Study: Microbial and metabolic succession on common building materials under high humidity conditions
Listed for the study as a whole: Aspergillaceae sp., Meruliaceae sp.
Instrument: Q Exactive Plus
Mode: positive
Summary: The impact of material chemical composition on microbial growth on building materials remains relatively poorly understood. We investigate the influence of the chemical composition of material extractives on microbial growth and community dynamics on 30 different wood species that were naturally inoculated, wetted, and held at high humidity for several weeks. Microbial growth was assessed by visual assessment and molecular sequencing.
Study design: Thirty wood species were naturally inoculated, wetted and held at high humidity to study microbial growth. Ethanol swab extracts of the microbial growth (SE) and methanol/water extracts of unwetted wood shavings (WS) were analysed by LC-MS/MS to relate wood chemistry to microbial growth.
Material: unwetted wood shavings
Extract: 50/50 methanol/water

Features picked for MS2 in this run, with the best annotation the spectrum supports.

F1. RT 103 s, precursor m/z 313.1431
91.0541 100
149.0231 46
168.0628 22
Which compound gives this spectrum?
Benzyl butyl phthalate, CCCCOC(=O)c1ccccc1C(=O)OCc1ccccc1 or a close isomer (C19H20O4, [M+H]+). Confidence 0.96.
Peaks: 149.0231 C8H5O3+; 91.0541 C7H7+
Possible structures for C19H20O4 [M+H]+ (probability): 0.47 Benzyl butyl phthalate, CCCCOC(=O)c1ccccc1C(=O)OCc1ccccc1; 0.53 other

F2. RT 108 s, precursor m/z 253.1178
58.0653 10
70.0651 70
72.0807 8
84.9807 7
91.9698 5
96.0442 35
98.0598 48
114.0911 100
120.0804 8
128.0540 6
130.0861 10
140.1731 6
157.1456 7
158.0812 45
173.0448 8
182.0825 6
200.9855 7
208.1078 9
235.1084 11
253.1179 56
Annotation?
Composition C12H17N2O4+; not identified further. Confidence 0.97.
Peaks: 253.1179 C12H17N2O4+ precursor; 235.1084 C12H15N2O3+ (loss of H2O); 158.0812 C7H12NO3+ (loss of C5H5NO); 130.0861 C6H12NO2+; 120.0804 C8H10N+; 114.0911 C6H12NO+; 98.0598 C5H8NO+; 96.0442 C5H6NO+; 72.0807 C4H10N+; 70.0651 C4H8N+; 58.0653 C3H8N+

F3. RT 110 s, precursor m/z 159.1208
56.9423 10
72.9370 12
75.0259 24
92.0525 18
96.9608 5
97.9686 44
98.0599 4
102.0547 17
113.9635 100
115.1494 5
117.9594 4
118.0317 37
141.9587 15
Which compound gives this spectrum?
No annotation.
